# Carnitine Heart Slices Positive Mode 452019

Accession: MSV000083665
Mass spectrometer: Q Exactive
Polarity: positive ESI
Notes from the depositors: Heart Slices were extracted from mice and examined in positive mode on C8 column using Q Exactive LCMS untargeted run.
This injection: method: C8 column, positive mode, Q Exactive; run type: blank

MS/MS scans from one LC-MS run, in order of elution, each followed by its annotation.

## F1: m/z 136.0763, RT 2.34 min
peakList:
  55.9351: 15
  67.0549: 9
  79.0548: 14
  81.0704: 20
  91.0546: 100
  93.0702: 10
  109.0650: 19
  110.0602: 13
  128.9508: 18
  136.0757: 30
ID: Assigned ions: 110.0602 C6H8NO+, 109.0650 C7H9O+, 93.0702 C7H9+, 91.0546 C7H7+, 81.0704 C6H9+, 79.0548 C6H7+. Ion formula C8H10NO+; adduct and structure open.

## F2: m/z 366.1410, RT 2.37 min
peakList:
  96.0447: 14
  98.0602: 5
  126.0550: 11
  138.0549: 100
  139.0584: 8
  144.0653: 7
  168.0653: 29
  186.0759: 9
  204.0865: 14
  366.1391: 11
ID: Fragment formulas: 204.0865 C8H14NO5+, 168.0653 C8H10NO3+, 138.0549 C7H8NO2+, 96.0447 C5H6NO+. Gal.beta.1-4GlcNAc, CC(=O)NC1C(O)OC(CO)C(OC2OC(CO)C(O)C(O)C2O)C1O or a close isomer (C14H25NO11, [M+H-H2O]+). Class: Organooxygen compounds.
Chance of each structure for C14H25NO11 [M+H-H2O]+: Gal.beta.1-4GlcNAc, CC(=O)NC1C(O)OC(CO)C(OC2OC(CO)C(O)C(O)C2O)C1O, p=32%; Glycan Lacto-N-biose, CC(=O)NC1C(O)OC(CO)C(O)C1OC1OC(CO)C(O)C(O)C1O, p=6%; other, p=62%

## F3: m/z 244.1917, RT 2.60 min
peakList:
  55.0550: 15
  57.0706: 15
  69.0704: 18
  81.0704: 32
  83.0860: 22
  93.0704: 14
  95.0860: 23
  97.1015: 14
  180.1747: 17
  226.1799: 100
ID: Fragment formulas: 226.1799 C13H24NO2+, 95.0860 C7H11+, 81.0704 C6H9+. Likely formula C13H25NO3 ([M+H]+, ion C13H26NO3+). Class: Fatty Acyls.
Chance of each structure for C13H25NO3 [M+H]+: 13-amino-13-oxotridecanoic acid, NC(=O)CCCCCCCCCCCC(=O)O (in silico), p=21%; other, p=79%

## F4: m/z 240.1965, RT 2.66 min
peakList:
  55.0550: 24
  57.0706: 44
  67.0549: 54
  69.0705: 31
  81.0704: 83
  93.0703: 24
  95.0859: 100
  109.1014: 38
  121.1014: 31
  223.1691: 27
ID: Main product ions: 95.0859 C7H11+, 81.0704 C6H9+. Likely formula C14H22O2 ([M+NH4]+, ion C14H26NO2+).

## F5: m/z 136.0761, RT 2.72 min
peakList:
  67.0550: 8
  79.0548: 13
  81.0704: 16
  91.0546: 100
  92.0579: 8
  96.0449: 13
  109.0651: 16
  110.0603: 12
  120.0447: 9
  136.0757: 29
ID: Fragments: 109.0651 C7H9O+, 96.0449 C5H6NO+, 91.0546 C7H7+, 81.0704 C6H9+. Ion formula C8H10NO+; adduct and structure open.

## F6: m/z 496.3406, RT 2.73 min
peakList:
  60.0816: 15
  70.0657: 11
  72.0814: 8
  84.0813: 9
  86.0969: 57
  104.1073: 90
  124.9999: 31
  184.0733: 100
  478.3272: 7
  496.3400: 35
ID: Peaks explained: 184.0733 C5H15NO4P+, 104.1073 C5H14NO+. [M+H]+ of LPC 16:0, C24H50NO7P (rule-based lipid annotation).

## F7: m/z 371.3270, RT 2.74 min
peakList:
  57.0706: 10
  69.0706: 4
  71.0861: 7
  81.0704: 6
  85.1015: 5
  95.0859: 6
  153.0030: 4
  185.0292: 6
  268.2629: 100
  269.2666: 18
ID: Fragments: 268.2629 C17H34NO+, 95.0859 C7H11+, 71.0861 C5H11+, 57.0706 C4H9+. Putatively Myristamidopropyl betaine (C21H43N2O3, [M]+): CCCCCCCCCCCCCC(=O)NCCC[N+](C)(C)CC(=O)O Chain isomers are possible.

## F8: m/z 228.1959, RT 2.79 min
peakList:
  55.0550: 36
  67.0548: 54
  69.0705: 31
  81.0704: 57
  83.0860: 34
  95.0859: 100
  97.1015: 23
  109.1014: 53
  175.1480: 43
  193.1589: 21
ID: Ion formula C13H26NO2+; adduct and structure open.

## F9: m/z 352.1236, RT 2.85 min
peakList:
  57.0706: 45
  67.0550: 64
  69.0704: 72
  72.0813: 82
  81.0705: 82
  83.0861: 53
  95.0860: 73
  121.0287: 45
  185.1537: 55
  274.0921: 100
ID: Tentative composition C13H22NO10+.

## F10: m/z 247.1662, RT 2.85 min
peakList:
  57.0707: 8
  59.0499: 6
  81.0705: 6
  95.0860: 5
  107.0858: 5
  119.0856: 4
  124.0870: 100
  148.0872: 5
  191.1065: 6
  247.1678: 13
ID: Main product ions: 148.0872 C8H10N3+, 124.0870 C6H10N3+, 107.0858 C8H11+, 95.0860 C7H11+, 81.0705 C6H9+, 57.0707 C4H9+. Tentative composition C12H19N6+.

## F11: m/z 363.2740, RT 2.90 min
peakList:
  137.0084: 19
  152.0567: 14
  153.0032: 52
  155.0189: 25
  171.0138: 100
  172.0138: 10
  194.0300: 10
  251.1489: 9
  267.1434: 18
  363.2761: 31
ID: No annotation.

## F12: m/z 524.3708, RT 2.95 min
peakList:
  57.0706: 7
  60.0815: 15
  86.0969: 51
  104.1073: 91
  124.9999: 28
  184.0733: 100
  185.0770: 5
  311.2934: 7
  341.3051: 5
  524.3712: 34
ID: Fragment formulas: 184.0733 C5H15NO4P+, 124.9999 C2H6O4P+, 104.1073 C5H14NO+, 86.0969 C5H12N+, 60.0815 C3H10N+, 57.0706 C4H9+. [M+H]+ of LPC 18:0, C26H54NO7P (rule-based lipid annotation).

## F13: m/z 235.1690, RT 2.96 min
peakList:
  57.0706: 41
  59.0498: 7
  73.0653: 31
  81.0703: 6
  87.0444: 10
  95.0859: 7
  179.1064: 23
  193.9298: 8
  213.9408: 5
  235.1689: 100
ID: Main product ions: 179.1064 C11H15O2+, 73.0653 C4H9O+, 57.0706 C4H9+. Likely formula C15H22O2 ([M+H]+, ion C15H23O2+).
Chance of each structure for C15H22O2 [M+H]+: 3,5-Di-tert-butylsalicylaldehyde, CC(C)(C)c1cc(C=O)c(O)c(C(C)(C)C)c1, p=8%; 3,5-Ditert-butyl-4-hydroxybenzaldehyde, CC(C)(C)c1cc(C=O)cc(C(C)(C)C)c1O, p=5%; other, p=87%

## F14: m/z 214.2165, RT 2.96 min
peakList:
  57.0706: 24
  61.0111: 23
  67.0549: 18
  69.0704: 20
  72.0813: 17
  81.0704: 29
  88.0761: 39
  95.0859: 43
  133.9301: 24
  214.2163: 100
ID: Ion formula C13H28NO+; adduct and structure open.

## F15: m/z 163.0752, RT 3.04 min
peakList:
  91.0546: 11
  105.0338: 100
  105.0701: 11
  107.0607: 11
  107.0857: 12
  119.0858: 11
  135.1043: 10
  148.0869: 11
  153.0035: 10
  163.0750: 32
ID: Main product ions: 119.0858 C9H11+, 107.0857 C8H11+, 105.0701 C8H9+, 105.0338 C7H5O+. Likely formula C10H10O2 ([M+H]+, ion C10H11O2+).
Chance of each structure for C10H10O2 [M+H]+: Allyl benzoate, C=CCOC(=O)c1ccccc1, p=33%; Benzoylacetone, CC(=O)CC(=O)c1ccccc1, p=19%; 1-(7-methoxycyclohepta-1,3,4,6-tetraen-1-yl)ethanone, COC1=CC=C=CC=C1C(C)=O, p=8%; other, p=40%

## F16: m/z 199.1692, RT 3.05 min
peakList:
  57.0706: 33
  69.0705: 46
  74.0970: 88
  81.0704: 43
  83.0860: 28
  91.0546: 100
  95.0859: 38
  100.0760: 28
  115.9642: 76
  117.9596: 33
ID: Fragment formulas: 91.0546 C7H7+, 81.0704 C6H9+, 69.0705 C5H9+. Ion formula C12H23O2+; adduct and structure open.

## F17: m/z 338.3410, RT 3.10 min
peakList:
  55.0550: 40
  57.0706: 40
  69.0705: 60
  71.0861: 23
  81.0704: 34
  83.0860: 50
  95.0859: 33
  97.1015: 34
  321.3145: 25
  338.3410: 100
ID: Fragments: 83.0860 C6H11+, 69.0705 C5H9+, 55.0550 C4H7+. [M+H]+ of FA 22:1 amide, C22H43NO; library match, given at the level the spectrum supports. Compound class: fatty acid amide.

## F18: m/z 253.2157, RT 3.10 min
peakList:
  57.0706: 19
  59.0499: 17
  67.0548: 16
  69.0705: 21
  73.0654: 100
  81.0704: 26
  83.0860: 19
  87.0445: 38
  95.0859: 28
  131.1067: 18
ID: Fragments: 87.0445 C4H7O2+, 73.0654 C4H9O+. Ion formula C16H29O2+; adduct and structure open.

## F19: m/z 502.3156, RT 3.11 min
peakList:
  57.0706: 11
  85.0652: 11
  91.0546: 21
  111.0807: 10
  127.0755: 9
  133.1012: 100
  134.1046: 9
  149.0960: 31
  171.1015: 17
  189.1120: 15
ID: Peaks explained: 149.0960 C10H13O+, 133.1012 C10H13+, 91.0546 C7H7+. C29H40O6, [M+NH4]+: CCCc1ccc(C2OC(C(O)CO)C3OC(c4ccc(CCC)cc4)OC(CCC)C3O2)cc1 or an isomer (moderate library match). Class: Benzene and substituted derivatives.

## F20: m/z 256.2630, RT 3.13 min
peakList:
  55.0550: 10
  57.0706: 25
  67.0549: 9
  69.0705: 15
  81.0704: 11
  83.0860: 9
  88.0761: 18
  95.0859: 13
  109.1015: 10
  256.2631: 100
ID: Assigned ions: 95.0859 C7H11+, 88.0761 C4H10NO+, 69.0705 C5H9+, 57.0706 C4H9+. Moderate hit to Palmitamide, CCCCCCCCCCCCCCCC(N)=O; C16H33NO as [M+H]+. The formula is firmer than the structure. Lipid shorthand: FA 16:0 amide. Branching and double-bond position are not determined by this spectrum. Class: Lipids and lipid-like molecules > Fatty Acyls.

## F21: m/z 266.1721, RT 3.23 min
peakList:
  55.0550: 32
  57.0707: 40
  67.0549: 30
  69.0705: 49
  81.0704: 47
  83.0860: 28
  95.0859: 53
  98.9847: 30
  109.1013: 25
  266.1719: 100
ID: Ion formula C13H25NNaO3+; adduct and structure open. Another ion of the same compound would help confirm this.

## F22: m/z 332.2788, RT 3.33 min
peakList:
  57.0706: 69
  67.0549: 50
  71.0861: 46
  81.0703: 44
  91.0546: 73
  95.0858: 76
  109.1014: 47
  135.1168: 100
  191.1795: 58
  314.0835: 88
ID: Fragment formulas: 135.1168 C10H15+, 95.0858 C7H11+, 91.0546 C7H7+. Ion formula C18H38NO4+; adduct and structure open.

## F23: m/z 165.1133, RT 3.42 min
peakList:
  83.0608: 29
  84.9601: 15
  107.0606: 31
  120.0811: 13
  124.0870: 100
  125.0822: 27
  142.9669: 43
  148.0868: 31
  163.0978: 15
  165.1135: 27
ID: Peaks explained: 148.0868 C8H10N3+, 124.0870 C6H10N3+, 107.0606 C6H7N2+. Ion formula C8H13N4+; adduct and structure open.

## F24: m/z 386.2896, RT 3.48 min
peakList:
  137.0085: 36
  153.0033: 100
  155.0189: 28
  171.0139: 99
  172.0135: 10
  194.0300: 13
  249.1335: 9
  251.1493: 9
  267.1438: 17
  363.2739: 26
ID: Not annotated.

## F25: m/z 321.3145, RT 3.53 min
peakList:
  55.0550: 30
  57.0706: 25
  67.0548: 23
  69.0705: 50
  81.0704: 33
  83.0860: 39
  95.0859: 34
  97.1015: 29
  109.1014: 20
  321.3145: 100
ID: Ion formula C22H41O+; adduct and structure open. Class: Fatty Acyls.

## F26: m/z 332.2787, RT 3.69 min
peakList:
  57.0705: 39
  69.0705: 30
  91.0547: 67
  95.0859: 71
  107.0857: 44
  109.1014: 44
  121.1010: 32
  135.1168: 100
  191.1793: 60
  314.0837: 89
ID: Fragments: 135.1168 C10H15+, 95.0859 C7H11+. Ion formula C18H38NO4+; adduct and structure open.

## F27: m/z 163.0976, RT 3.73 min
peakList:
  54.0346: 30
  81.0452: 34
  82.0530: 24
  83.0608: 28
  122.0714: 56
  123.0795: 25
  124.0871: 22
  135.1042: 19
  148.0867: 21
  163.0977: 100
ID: Fragments: 122.0714 C6H8N3+, 83.0608 C4H7N2+, 81.0452 C4H5N2+, 54.0346 C3H4N+. Ion formula C8H11N4+; adduct and structure open.

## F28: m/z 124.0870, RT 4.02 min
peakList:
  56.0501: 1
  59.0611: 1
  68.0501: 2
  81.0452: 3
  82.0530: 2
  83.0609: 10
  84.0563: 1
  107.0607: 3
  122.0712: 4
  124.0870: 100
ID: Fragments: 83.0609 C4H7N2+, 81.0452 C4H5N2+. Ion formula C6H10N3+; adduct and structure open.

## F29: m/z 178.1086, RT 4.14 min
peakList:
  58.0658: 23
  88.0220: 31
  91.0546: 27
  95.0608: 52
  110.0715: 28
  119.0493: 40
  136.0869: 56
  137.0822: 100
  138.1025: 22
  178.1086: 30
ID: Main product ions: 138.1025 C7H12N3+, 137.0822 C6H9N4+, 136.0869 C7H10N3+, 110.0715 C5H8N3+, 95.0608 C5H7N2+, 58.0658 C3H8N+. Ion formula C8H12N5+; adduct and structure open.

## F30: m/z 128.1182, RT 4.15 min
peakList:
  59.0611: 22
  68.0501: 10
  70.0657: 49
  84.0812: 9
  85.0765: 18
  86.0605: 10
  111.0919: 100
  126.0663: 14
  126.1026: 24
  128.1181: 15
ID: Fragments: 111.0919 C6H11N2+, 85.0765 C4H9N2+, 70.0657 C4H8N+, 59.0611 C2H7N2+. Ion formula C6H14N3+; adduct and structure open.
